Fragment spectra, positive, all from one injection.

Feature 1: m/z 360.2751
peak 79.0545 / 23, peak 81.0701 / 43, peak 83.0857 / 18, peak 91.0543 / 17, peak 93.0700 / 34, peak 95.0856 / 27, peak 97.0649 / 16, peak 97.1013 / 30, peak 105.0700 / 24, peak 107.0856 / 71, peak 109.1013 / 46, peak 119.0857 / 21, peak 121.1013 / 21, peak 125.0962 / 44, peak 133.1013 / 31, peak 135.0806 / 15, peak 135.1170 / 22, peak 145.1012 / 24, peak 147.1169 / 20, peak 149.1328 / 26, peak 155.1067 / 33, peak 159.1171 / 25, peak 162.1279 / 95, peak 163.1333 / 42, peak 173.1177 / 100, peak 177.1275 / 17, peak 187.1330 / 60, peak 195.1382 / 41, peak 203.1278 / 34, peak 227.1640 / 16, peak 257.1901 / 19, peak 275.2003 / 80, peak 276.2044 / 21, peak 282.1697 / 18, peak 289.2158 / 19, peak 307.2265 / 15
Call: Composition C19H38NO5+; not identified further. Likely class: Fatty Acyls. (p = 1.00). It comes off at 4.2 min.
Fragment ions: 307.2265 C19H31O3+ | 289.2158 C19H29O2+ | 275.2003 C18H27O2+ | 257.1901 C18H25O+ | 227.1640 C13H23O3+ | 203.1278 C10H19O4+ | 195.1382 C12H19O2+ | 187.1330 C10H19O3+ | 177.1275 C12H17O+ | 173.1177 C9H17O3+ | 162.1279 C11H16N+ | 159.1171 C12H15+ | 155.1067 C9H15O2+ | 149.1328 C11H17+ | 147.1169 C11H15+ | 145.1012 C11H13+ | 135.1170 C10H15+ | 135.0806 C9H11O+ | 133.1013 C10H13+ | 125.0962 C8H13O+ | 119.0857 C9H11+ | 109.1013 C8H13+ | 107.0856 C8H11+ | 105.0700 C8H9+ | 97.1013 C7H13+ | 97.0649 C6H9O+ | 95.0856 C7H11+ | 93.0700 C7H9+ | 91.0543 C7H7+ | 83.0857 C6H11+ | 81.0701 C6H9+ | 79.0545 C6H7+

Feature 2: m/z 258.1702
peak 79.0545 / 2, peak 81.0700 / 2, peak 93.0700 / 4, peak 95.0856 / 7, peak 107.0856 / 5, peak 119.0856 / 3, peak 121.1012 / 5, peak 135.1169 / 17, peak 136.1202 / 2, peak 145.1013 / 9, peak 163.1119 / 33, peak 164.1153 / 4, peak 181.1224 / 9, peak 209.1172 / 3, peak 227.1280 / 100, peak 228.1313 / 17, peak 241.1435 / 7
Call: C13H24NO4+; most likely C13H20O4 as [M+NH4]+. No structure assigned. (p = 0.99). It comes off at 4.3 min.
Fragment ions: 241.1435 C13H21O4+ | 227.1280 C12H19O4+ | 181.1224 C11H17O2+ | 163.1119 C11H15O+ | 145.1013 C11H13+ | 135.1169 C10H15+ | 107.0856 C8H11+ | 95.0856 C7H11+ | 93.0700 C7H9+

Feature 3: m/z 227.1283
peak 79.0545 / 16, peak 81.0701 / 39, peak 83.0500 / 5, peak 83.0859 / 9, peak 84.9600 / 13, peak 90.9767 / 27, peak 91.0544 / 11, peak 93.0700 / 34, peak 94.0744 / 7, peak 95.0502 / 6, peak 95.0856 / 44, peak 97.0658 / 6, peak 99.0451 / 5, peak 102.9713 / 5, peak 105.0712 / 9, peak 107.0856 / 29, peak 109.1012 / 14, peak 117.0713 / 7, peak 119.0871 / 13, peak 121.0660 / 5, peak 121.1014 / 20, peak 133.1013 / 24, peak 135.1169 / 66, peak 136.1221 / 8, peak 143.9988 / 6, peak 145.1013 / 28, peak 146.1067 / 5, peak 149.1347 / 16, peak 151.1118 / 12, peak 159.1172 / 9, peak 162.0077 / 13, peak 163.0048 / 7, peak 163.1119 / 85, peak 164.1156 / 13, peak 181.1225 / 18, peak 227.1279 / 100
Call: Composition C12H19O4+; not identified further. (p = 1.00). It comes off at 4.3 min.
Fragment ions: 227.1279 precursor | 181.1225 C11H17O2+ | 163.1119 C11H15O+ | 151.1118 C10H15O+ | 145.1013 C11H13+ | 135.1169 C10H15+ | 133.1013 C10H13+ | 109.1012 C8H13+ | 107.0856 C8H11+ | 99.0451 C5H7O2+ | 97.0658 C6H9O+ | 95.0856 C7H11+ | 95.0502 C6H7O+ | 93.0700 C7H9+ | 91.0544 C7H7+ | 83.0859 C6H11+ | 83.0500 C5H7O+ | 81.0701 C6H9+ | 79.0545 C6H7+

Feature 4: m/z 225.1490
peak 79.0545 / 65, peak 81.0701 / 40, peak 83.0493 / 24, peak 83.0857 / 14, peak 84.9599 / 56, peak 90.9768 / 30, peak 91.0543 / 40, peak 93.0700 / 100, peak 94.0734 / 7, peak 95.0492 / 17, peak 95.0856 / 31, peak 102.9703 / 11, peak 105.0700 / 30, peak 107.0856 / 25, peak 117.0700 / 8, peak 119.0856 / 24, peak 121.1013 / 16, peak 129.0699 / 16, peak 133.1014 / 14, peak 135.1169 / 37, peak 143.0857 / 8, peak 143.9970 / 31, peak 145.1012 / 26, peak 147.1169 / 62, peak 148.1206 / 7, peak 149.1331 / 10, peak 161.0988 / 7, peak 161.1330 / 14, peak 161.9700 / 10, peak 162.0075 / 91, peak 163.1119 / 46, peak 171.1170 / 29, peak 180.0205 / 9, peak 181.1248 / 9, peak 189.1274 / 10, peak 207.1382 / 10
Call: Composition C13H21O3+; not identified further. (p = 0.99). It comes off at 4.3 min.
Fragment ions: 207.1382 C13H19O2+ | 189.1274 C13H17O+ | 171.1170 C13H15+ | 163.1119 C11H15O+ | 161.1330 C12H17+ | 149.1331 C11H17+ | 147.1169 C11H15+ | 145.1012 C11H13+ | 143.0857 C11H11+ | 135.1169 C10H15+ | 133.1014 C10H13+ | 129.0699 C10H9+ | 119.0856 C9H11+ | 117.0700 C9H9+ | 107.0856 C8H11+ | 105.0700 C8H9+ | 95.0856 C7H11+ | 95.0492 C6H7O+ | 93.0700 C7H9+ | 91.0543 C7H7+ | 83.0857 C6H11+ | 83.0493 C5H7O+ | 81.0701 C6H9+ | 79.0545 C6H7+

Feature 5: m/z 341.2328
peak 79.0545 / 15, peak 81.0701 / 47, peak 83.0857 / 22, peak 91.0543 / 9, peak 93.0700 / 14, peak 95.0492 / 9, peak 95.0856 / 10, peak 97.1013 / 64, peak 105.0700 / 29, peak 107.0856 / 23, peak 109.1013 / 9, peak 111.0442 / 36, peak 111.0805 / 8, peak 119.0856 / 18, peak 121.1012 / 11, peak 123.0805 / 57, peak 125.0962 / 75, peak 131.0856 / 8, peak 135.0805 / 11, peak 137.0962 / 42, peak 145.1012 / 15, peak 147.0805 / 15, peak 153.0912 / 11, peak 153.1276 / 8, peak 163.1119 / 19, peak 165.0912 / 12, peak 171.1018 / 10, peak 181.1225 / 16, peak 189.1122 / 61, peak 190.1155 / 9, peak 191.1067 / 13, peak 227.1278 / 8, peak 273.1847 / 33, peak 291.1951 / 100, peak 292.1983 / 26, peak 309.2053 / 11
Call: Composition C19H33O5+; not identified further. (p = 0.99). It comes off at 4.4 min.
Fragment ions: 309.2053 C18H29O4+ | 291.1951 C18H27O3+ | 273.1847 C18H25O2+ | 227.1278 C12H19O4+ | 189.1122 C9H17O4+ | 181.1225 C11H17O2+ | 171.1018 C9H15O3+ | 165.0912 C10H13O2+ | 163.1119 C11H15O+ | 153.1276 C10H17O+ | 153.0912 C9H13O2+ | 147.0805 C10H11O+ | 145.1012 C11H13+ | 137.0962 C9H13O+ | 135.0805 C9H11O+ | 131.0856 C10H11+ | 125.0962 C8H13O+ | 123.0805 C8H11O+ | 119.0856 C9H11+ | 111.0805 C7H11O+ | 111.0442 C6H7O2+ | 109.1013 C8H13+ | 107.0856 C8H11+ | 105.0700 C8H9+ | 97.1013 C7H13+ | 95.0856 C7H11+ | 95.0492 C6H7O+ | 93.0700 C7H9+ | 91.0543 C7H7+ | 83.0857 C6H11+ | 81.0701 C6H9+ | 79.0545 C6H7+

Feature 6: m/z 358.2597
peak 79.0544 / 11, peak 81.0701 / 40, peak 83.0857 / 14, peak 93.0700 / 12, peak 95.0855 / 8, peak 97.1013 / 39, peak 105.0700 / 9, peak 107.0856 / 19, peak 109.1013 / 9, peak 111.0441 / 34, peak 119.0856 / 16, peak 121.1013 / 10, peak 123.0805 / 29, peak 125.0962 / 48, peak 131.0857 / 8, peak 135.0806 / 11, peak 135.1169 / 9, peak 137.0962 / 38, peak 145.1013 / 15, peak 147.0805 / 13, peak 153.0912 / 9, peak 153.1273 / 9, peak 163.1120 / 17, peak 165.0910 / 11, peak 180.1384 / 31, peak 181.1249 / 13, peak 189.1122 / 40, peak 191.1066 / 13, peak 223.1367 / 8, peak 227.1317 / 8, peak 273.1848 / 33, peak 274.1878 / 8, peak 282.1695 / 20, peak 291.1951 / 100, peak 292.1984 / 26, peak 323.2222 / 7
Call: Composition C19H36NO5+; not identified further. (p = 1.00). It comes off at 4.4 min.
Fragment ions: 323.2222 C19H31O4+ | 291.1951 C18H27O3+ | 273.1848 C18H25O2+ | 191.1066 C12H15O2+ | 189.1122 C9H17O4+ | 180.1384 C11H18NO+ | 165.0910 C10H13O2+ | 163.1120 C11H15O+ | 153.1273 C10H17O+ | 153.0912 C9H13O2+ | 147.0805 C10H11O+ | 145.1013 C11H13+ | 137.0962 C9H13O+ | 135.1169 C10H15+ | 135.0806 C9H11O+ | 131.0857 C10H11+ | 125.0962 C8H13O+ | 123.0805 C8H11O+ | 119.0856 C9H11+ | 111.0441 C6H7O2+ | 109.1013 C8H13+ | 107.0856 C8H11+ | 105.0700 C8H9+ | 97.1013 C7H13+ | 95.0855 C7H11+ | 93.0700 C7H9+ | 83.0857 C6H11+ | 81.0701 C6H9+ | 79.0544 C6H7+

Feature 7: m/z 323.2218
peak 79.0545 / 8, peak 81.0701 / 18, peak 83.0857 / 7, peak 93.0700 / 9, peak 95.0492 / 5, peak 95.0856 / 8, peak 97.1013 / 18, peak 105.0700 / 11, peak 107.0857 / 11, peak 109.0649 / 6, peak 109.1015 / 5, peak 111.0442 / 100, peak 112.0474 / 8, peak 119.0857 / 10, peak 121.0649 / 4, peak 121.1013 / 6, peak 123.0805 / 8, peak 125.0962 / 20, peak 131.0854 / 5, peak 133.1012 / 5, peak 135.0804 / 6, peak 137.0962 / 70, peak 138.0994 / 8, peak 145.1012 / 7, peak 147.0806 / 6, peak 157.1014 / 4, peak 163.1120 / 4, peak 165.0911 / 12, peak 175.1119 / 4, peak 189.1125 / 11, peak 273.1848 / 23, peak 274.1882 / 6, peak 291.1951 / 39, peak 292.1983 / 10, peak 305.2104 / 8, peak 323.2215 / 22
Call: Composition C19H31O4+; not identified further. (p = 0.98). It comes off at 4.4 min.
Fragment ions: 323.2215 precursor | 305.2104 C19H29O3+ | 291.1951 C18H27O3+ | 273.1848 C18H25O2+ | 189.1125 C9H17O4+ | 165.0911 C10H13O2+ | 163.1120 C11H15O+ | 157.1014 C12H13+ | 147.0806 C10H11O+ | 145.1012 C11H13+ | 137.0962 C9H13O+ | 135.0804 C9H11O+ | 133.1012 C10H13+ | 131.0854 C10H11+ | 125.0962 C8H13O+ | 123.0805 C8H11O+ | 121.0649 C8H9O+ | 119.0857 C9H11+ | 111.0442 C6H7O2+ | 109.1015 C8H13+ | 109.0649 C7H9O+ | 107.0857 C8H11+ | 105.0700 C8H9+ | 97.1013 C7H13+ | 95.0856 C7H11+ | 95.0492 C6H7O+ | 93.0700 C7H9+ | 83.0857 C6H11+ | 81.0701 C6H9+ | 79.0545 C6H7+

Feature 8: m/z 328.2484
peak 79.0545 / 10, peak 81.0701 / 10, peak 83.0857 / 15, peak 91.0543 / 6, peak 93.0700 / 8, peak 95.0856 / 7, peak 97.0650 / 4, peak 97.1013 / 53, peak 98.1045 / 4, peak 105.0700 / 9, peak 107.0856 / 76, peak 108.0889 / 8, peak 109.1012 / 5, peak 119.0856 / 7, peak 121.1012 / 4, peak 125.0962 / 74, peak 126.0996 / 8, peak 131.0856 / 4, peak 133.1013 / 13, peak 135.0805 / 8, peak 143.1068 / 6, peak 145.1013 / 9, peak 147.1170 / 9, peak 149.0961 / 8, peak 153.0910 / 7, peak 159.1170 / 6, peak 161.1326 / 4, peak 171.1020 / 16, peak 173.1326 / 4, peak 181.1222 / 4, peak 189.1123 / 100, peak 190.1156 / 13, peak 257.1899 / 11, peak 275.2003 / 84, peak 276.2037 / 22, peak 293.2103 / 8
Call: C18H34NO4+; most likely C18H30O4 as [M+NH4]+. No structure assigned. (p = 0.96). It comes off at 4.4 min.
Fragment ions: 293.2103 C18H29O3+ | 275.2003 C18H27O2+ | 257.1899 C18H25O+ | 189.1123 C9H17O4+ | 181.1222 C11H17O2+ | 171.1020 C9H15O3+ | 161.1326 C12H17+ | 159.1170 C12H15+ | 153.0910 C9H13O2+ | 149.0961 C10H13O+ | 147.1170 C11H15+ | 145.1013 C11H13+ | 143.1068 C8H15O2+ | 135.0805 C9H11O+ | 133.1013 C10H13+ | 125.0962 C8H13O+ | 119.0856 C9H11+ | 109.1012 C8H13+ | 107.0856 C8H11+ | 105.0700 C8H9+ | 97.1013 C7H13+ | 95.0856 C7H11+ | 93.0700 C7H9+ | 91.0543 C7H7+ | 83.0857 C6H11+ | 81.0701 C6H9+ | 79.0545 C6H7+

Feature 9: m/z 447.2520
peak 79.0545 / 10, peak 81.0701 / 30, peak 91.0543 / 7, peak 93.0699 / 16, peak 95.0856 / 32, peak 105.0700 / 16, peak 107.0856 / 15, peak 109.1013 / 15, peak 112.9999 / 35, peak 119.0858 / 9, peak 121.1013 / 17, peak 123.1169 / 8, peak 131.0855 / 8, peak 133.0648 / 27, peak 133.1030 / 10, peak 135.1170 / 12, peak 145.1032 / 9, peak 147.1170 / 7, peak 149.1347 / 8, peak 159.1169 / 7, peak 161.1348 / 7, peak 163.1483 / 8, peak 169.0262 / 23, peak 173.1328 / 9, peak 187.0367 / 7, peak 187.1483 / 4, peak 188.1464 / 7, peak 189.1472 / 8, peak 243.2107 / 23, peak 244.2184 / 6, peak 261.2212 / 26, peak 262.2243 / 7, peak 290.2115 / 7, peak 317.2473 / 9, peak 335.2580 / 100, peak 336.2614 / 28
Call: C22H40O7P+; most likely C22H39O7P as [M+H]+. No structure assigned. Likely class: Glycerophospholipids. (p = 0.97). It comes off at 4.5 min.
Fragment ions: 335.2580 C21H35O3+ | 317.2473 C21H33O2+ | 261.2212 C18H29O+ | 243.2107 C18H27+ | 187.1483 C14H19+ | 187.0367 C4H12O6P+ | 173.1328 C13H17+ | 169.0262 C4H10O5P+ | 163.1483 C12H19+ | 159.1169 C12H15+ | 147.1170 C11H15+ | 135.1170 C10H15+ | 133.0648 C9H9O+ | 131.0855 C10H11+ | 123.1169 C9H15+ | 119.0858 C9H11+ | 112.9999 CH6O4P+ | 109.1013 C8H13+ | 107.0856 C8H11+ | 105.0700 C8H9+ | 95.0856 C7H11+ | 93.0699 C7H9+ | 91.0543 C7H7+ | 81.0701 C6H9+ | 79.0545 C6H7+
Structure candidates for C22H39O7P [M+H]+, most likely first: 0.11 CCC=CCC=CCC=CCCCCCCCC(=O)OCC(O)COP(=O)(O)OC (in silico) | 0.04 CCC=CCC=CCC=CCCCCCCCC(=O)OC(CO)COP(=O)(O)OC (in silico) | 0.85 not listed

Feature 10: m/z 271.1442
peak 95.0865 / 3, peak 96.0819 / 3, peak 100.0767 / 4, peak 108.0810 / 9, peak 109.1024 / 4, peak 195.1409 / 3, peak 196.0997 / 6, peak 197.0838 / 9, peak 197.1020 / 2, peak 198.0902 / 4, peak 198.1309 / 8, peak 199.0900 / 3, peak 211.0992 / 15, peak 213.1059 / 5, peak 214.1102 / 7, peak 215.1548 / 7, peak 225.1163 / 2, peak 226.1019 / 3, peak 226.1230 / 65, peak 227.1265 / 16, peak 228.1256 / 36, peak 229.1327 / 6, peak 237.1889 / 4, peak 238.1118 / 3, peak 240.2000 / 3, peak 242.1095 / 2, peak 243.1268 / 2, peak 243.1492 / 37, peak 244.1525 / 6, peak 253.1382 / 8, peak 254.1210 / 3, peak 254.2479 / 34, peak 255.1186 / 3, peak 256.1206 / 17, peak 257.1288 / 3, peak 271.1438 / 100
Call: C16H19N2O2+; most likely C16H18N2O2 as [M+H]+. No structure assigned. (p = 0.85). It comes off at 4.6 min.
Fragment ions: 271.1438 precursor | 257.1288 C15H17N2O2+ | 256.1206 C15H16N2O2+• | 243.1492 C15H19N2O+ | 229.1327 C14H17N2O+ | 228.1256 C14H16N2O+• | 226.1230 C15H16NO+ | 215.1548 C14H19N2+ | 214.1102 C13H14N2O+• | 211.0992 C14H13NO+• | 197.0838 C13H11NO+• | 108.0810 C7H10N+ | 100.0767 C5H10NO+

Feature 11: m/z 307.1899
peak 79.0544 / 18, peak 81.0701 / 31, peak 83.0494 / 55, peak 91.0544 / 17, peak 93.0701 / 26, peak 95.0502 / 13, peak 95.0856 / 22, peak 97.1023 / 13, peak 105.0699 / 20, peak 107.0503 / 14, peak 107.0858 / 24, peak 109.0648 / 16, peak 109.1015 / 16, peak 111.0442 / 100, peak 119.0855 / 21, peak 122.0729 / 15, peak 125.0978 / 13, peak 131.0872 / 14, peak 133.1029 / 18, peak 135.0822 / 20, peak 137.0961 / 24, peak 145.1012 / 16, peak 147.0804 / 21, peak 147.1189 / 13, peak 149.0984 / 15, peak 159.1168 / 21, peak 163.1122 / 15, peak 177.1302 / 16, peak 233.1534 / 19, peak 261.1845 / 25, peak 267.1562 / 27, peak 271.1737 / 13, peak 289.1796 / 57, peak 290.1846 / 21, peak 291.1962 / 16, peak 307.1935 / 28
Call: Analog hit: FA 18:2;O3 | [M+H-2H2O]+ | delta +13.9793 | +O -H2. That gives C18H27O4+. The scaffold is a hypothesis. It comes off at 4.7 min.
Fragment ions: 307.1935 precursor | 289.1796 C18H25O3+ | 261.1845 C17H25O2+ | 163.1122 C11H15O+ | 159.1168 C12H15+ | 147.0804 C10H11O+ | 145.1012 C11H13+ | 137.0961 C9H13O+ | 119.0855 C9H11+ | 111.0442 C6H7O2+ | 109.1015 C8H13+ | 109.0648 C7H9O+ | 107.0858 C8H11+ | 105.0699 C8H9+ | 97.1023 C7H13+ | 95.0856 C7H11+ | 95.0502 C6H7O+ | 93.0701 C7H9+ | 91.0544 C7H7+ | 83.0494 C5H7O+ | 81.0701 C6H9+ | 79.0544 C6H7+

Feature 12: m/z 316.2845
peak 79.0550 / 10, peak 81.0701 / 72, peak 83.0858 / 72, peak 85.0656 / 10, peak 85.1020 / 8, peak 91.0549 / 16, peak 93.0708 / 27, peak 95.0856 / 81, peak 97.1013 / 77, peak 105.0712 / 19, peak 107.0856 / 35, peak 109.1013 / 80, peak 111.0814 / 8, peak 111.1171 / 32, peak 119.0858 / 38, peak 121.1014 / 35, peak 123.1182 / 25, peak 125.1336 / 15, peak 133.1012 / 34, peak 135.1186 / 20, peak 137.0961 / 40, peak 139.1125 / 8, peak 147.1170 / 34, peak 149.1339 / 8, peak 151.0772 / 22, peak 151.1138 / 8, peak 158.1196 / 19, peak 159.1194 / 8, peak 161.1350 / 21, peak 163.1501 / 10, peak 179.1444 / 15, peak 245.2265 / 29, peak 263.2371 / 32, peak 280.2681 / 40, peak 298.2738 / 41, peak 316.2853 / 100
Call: Composition C18H38NO3+; not identified further. (p = 0.99). It comes off at 4.7 min.
Fragment ions: 316.2853 precursor | 298.2738 C18H36NO2+ | 263.2371 C18H31O+ | 245.2265 C18H29+ | 147.1170 C11H15+ | 139.1125 C9H15O+ | 137.0961 C9H13O+ | 133.1012 C10H13+ | 125.1336 C9H17+ | 119.0858 C9H11+ | 111.1171 C8H15+ | 111.0814 C7H11O+ | 109.1013 C8H13+ | 107.0856 C8H11+ | 97.1013 C7H13+ | 95.0856 C7H11+ | 93.0708 C7H9+ | 91.0549 C7H7+ | 85.1020 C6H13+ | 85.0656 C5H9O+ | 83.0858 C6H11+ | 81.0701 C6H9+ | 79.0550 C6H7+

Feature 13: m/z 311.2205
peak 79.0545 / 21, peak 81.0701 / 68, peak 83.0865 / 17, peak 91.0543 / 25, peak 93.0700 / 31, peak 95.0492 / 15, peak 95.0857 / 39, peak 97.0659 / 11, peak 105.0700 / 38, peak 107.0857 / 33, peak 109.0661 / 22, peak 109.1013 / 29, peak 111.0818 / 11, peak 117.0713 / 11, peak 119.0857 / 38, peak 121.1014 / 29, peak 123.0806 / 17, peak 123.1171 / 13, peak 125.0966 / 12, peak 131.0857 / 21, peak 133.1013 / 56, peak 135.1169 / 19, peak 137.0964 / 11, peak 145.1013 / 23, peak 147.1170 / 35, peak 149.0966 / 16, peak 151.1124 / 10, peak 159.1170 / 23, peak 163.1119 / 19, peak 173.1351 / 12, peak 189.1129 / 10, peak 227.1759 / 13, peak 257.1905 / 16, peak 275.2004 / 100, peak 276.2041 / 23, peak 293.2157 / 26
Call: Composition C18H31O4+; not identified further. Likely class: Fatty Acyls. (p = 1.00). It comes off at 4.7 min.
Fragment ions: 275.2004 C18H27O2+ | 257.1905 C18H25O+ | 189.1129 C9H17O4+ | 163.1119 C11H15O+ | 159.1170 C12H15+ | 151.1124 C10H15O+ | 149.0966 C10H13O+ | 147.1170 C11H15+ | 145.1013 C11H13+ | 137.0964 C9H13O+ | 135.1169 C10H15+ | 133.1013 C10H13+ | 131.0857 C10H11+ | 125.0966 C8H13O+ | 123.1171 C9H15+ | 123.0806 C8H11O+ | 119.0857 C9H11+ | 109.1013 C8H13+ | 107.0857 C8H11+ | 105.0700 C8H9+ | 97.0659 C6H9O+ | 95.0857 C7H11+ | 95.0492 C6H7O+ | 93.0700 C7H9+ | 91.0543 C7H7+ | 83.0865 C6H11+ | 81.0701 C6H9+ | 79.0545 C6H7+

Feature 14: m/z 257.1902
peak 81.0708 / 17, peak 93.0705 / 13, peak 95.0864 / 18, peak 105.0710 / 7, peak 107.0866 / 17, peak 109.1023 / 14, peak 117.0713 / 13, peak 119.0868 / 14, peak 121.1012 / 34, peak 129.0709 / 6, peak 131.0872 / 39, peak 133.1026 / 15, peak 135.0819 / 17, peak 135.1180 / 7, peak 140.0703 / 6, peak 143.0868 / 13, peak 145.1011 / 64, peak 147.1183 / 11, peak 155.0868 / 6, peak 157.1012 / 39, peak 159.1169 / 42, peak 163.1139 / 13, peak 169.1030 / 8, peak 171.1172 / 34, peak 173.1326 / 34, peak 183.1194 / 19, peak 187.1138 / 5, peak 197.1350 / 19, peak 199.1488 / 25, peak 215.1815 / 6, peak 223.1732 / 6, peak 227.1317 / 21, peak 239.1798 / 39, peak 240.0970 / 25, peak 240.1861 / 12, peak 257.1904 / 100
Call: Composition C18H25O+; not identified further. (p = 1.00). It comes off at 4.7 min.
Fragment ions: 257.1904 precursor | 239.1798 C18H23+ | 199.1488 C15H19+ | 173.1326 C13H17+ | 171.1172 C13H15+ | 159.1169 C12H15+ | 157.1012 C12H13+ | 145.1011 C11H13+ | 135.1180 C10H15+ | 129.0709 C10H9+ | 107.0866 C8H11+ | 105.0710 C8H9+ | 95.0864 C7H11+ | 93.0705 C7H9+ | 81.0708 C6H9+

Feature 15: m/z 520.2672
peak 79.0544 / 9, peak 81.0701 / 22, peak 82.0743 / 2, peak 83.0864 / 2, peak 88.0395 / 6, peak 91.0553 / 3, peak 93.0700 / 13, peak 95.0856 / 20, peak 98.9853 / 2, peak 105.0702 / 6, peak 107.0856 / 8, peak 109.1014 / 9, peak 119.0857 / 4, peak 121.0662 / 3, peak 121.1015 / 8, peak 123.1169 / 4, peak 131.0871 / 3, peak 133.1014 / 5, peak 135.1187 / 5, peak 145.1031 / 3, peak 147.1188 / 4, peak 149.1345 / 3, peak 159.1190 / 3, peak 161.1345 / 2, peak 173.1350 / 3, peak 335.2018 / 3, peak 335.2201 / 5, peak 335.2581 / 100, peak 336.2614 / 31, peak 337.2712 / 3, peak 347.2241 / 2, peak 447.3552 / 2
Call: Composition C24H43NO9P+; not identified further. Likely class: Glycerophospholipids. (p = 0.99). It comes off at 4.8 min.
Fragment ions: 335.2581 C21H35O3+ | 133.1014 C10H13+ | 119.0857 C9H11+ | 109.1014 C8H13+ | 107.0856 C8H11+ | 105.0702 C8H9+ | 95.0856 C7H11+ | 93.0700 C7H9+ | 88.0395 C3H6NO2+ | 81.0701 C6H9+ | 79.0544 C6H7+

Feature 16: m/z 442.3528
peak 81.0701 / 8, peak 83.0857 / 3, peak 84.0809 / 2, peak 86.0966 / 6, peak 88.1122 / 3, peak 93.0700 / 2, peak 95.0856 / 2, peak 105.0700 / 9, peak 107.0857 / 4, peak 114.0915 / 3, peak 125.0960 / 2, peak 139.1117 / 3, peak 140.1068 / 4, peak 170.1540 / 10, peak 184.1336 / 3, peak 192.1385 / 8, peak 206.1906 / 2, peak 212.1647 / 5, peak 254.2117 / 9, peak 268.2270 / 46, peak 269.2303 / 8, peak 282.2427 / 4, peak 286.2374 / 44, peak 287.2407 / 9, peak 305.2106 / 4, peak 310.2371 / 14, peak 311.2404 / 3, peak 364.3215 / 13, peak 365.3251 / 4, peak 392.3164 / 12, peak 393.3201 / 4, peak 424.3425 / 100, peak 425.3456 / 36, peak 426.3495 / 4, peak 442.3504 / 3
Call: C25H48NO5+; most likely C25H47NO5 as [M+H]+. No structure assigned. (p = 0.95). It comes off at 4.8 min.
Fragment ions: 442.3504 precursor | 424.3425 C25H46NO4+ | 392.3164 C24H42NO3+ | 364.3215 C23H42NO2+ | 310.2371 C18H32NO3+ | 286.2374 C16H32NO3+ | 268.2270 C16H30NO2+ | 254.2117 C15H28NO2+ | 212.1647 C12H22NO2+ | 192.1385 C12H18NO+ | 170.1540 C10H20NO+ | 107.0857 C8H11+ | 105.0700 C8H9+ | 86.0966 C5H12N+ | 81.0701 C6H9+

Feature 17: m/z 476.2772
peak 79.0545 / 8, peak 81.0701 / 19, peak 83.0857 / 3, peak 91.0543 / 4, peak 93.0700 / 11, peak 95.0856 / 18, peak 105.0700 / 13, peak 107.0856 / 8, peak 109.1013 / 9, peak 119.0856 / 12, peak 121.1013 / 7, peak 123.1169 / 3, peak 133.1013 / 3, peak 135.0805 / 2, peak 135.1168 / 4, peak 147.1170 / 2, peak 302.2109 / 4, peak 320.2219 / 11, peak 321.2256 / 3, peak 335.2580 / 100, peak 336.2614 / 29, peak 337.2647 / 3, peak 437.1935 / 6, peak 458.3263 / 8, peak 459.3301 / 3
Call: Fragments are those of a lysophosphatidylethanolamine. Mass fits LPE 18:3, C23H42NO7P, as [M+H]+. The chain is known only by its carbons and double bonds. It comes off at 4.8 min.
Fragment ions: 335.2580 C21H35O3+ | 320.2219 C19H30NO3+ | 135.1168 C10H15+ | 119.0856 C9H11+ | 109.1013 C8H13+ | 107.0856 C8H11+ | 105.0700 C8H9+ | 95.0856 C7H11+ | 93.0700 C7H9+ | 91.0543 C7H7+ | 81.0701 C6H9+ | 79.0545 C6H7+

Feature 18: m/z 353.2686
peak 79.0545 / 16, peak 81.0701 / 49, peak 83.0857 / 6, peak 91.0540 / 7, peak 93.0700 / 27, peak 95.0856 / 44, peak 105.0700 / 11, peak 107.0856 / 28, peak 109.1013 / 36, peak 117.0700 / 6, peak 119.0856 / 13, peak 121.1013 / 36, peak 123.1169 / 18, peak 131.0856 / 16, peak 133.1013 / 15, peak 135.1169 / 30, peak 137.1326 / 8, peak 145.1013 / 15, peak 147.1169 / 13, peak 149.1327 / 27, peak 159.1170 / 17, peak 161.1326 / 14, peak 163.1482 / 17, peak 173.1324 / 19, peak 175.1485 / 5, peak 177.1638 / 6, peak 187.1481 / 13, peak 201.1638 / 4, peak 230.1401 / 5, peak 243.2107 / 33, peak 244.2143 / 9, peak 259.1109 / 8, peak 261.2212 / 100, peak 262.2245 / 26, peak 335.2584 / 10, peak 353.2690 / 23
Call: Composition C21H37O4+; not identified further. Likely class: Fatty Acyls. (p = 1.00). It comes off at 4.9 min.
Fragment ions: 353.2690 precursor | 335.2584 C21H35O3+ | 261.2212 C18H29O+ | 243.2107 C18H27+ | 187.1481 C14H19+ | 177.1638 C13H21+ | 175.1485 C13H19+ | 173.1324 C13H17+ | 163.1482 C12H19+ | 161.1326 C12H17+ | 159.1170 C12H15+ | 149.1327 C11H17+ | 147.1169 C11H15+ | 145.1013 C11H13+ | 137.1326 C10H17+ | 135.1169 C10H15+ | 133.1013 C10H13+ | 131.0856 C10H11+ | 123.1169 C9H15+ | 119.0856 C9H11+ | 117.0700 C9H9+ | 109.1013 C8H13+ | 107.0856 C8H11+ | 105.0700 C8H9+ | 95.0856 C7H11+ | 93.0700 C7H9+ | 91.0540 C7H7+ | 83.0857 C6H11+ | 81.0701 C6H9+ | 79.0545 C6H7+

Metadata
Organism or sample type: Zea mays
Instrument: Q-Exactive
Preparation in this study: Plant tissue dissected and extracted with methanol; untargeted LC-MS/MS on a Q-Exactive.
Material: corn plant tissue
Extract: methanol
Treatment: untreated control
Data set: Corn-Bacillus Interaction V
